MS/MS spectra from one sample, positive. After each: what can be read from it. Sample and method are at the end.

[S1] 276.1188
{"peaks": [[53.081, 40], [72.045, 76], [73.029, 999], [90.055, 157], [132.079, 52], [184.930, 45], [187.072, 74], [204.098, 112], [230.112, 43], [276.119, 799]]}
Ion formula C10H18N3O6+; adduct and structure open. Estimated probability 0.96. Retention 745 s.
Peaks:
- 276.119 = precursor
- 204.098 = C7H14N3O4+ (loss of C3H4O2)
- 187.072 = C7H11N2O4+ (loss of C3H7NO2)
- 90.055 = C3H8NO2+ (loss of C7H10N2O4)
- 73.029 = C3H5O2+
- 72.045 = C3H6NO+

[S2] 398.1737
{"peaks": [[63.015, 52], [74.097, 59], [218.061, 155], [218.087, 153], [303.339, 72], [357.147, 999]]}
Not annotated. Retention 748 s.

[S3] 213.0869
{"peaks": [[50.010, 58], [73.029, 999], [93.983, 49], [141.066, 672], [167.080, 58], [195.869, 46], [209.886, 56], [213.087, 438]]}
Ion C9H13N2O4+, likely [M+H]+ of C9H12N2O4; structure open. Estimated probability 0.84. Retention 763 s.
Possible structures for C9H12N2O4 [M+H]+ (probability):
- 3-[3-(2-carboxyethyl)imidazol-3-ium-1-yl]propanoic acid, O=C([O-])CC[n+]1ccn(CCC(=O)O)c1 (15%)
- none of these (85%)
Peaks:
- 213.087 = precursor
- 141.066 = C6H9N2O2+ (loss of C3H4O2)
- 73.029 = C3H5O2+ (loss of C6H8N2O2)

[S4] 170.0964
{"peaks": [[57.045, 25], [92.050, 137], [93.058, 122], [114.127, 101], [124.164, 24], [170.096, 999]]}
Ion formula C12H12N+; adduct and structure open. Likely class: Benzene and substituted derivatives. Estimated probability 1.00. Retention 766 s.
Peaks:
- 170.096 = precursor
- 93.058 = C6H7N+•
- 92.050 = C6H6N+ (loss of C6H6)

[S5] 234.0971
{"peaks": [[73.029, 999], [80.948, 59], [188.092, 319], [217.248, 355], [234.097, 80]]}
Ion formula C9H16NO6+; adduct and structure open. Estimated probability 0.94. Retention 769 s.
Peaks:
- 234.097 = precursor
- 188.092 = C8H14NO4+ (loss of CH2O2)
- 73.029 = C3H5O2+ (loss of C6H11NO4)

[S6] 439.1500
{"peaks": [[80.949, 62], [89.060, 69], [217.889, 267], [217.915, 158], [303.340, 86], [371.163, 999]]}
No confident match or formula. Retention 769 s.

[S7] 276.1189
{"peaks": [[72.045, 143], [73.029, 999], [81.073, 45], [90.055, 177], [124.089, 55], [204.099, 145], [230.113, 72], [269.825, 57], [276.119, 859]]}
Ion formula C10H18N3O6+; adduct and structure open. Estimated probability 0.96. Retention 773 s.
Peaks:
- 276.119 = precursor
- 230.113 = C9H16N3O4+ (loss of CH2O2)
- 204.099 = C7H14N3O4+ (loss of C3H4O2)
- 90.055 = C3H8NO2+ (loss of C7H10N2O4)
- 73.029 = C3H5O2+
- 72.045 = C3H6NO+

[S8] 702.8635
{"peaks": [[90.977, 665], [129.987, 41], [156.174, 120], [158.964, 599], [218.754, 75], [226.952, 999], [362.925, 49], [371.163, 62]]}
Not annotated. Retention 814 s.

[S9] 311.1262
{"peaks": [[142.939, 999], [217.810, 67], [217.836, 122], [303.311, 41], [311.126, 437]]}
Unassigned. Retention 826 s.

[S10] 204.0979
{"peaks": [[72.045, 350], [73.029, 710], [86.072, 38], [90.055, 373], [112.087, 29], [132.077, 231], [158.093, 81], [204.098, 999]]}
Ion formula probably C7H14N3O4+. Estimated probability 0.82. Retention 836 s.
Peaks:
- 204.098 = precursor
- 158.093 = C6H12N3O2+ (loss of CH2O2)
- 132.077 = C4H10N3O2+ (loss of C3H4O2)
- 112.087 = C5H10N3+ (loss of C2H4O4)
- 90.055 = C3H8NO2+ (loss of C4H6N2O2)
- 86.072 = C3H8N3+ (loss of C4H6O4)
- 73.029 = C3H5O2+ (loss of C4H9N3O2)
- 72.045 = C3H6NO+ (loss of C4H8N2O3)

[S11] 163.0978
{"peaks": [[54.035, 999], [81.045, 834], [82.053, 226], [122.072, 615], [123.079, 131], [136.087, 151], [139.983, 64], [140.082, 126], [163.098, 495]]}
Ion formula C8H11N4+; adduct and structure open. Estimated probability 1.00. Retention 844 s.
Peaks:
- 163.098 = precursor
- 136.087 = C7H10N3+ (loss of HCN)
- 123.079 = C6H9N3+•
- 122.072 = C6H8N3+ (loss of C2H3N)
- 81.045 = C4H5N2+ (loss of C4H6N2)
- 54.035 = C3H4N+ (loss of C5H7N3)

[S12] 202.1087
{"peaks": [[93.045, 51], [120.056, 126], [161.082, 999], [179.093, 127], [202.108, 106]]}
Ion formula C10H12N5+; adduct and structure open. Estimated probability 0.99. Retention 845 s.
Peaks:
- 202.108 = precursor
- 161.082 = C8H9N4+ (loss of C2H3N)
- 120.056 = C6H6N3+ (loss of C4H6N2)
- 93.045 = C5H5N2+ (loss of C5H7N3)

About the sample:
Source given for the study: environmental samples
MS platform: Q Exactive
Preparation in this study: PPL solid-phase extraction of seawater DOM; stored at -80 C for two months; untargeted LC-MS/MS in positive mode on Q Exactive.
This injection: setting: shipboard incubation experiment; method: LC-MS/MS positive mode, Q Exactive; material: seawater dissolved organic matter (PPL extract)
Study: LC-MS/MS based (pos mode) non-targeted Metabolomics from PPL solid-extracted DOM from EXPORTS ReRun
Tags: dom, EXPORTS, Marine Metabolomics
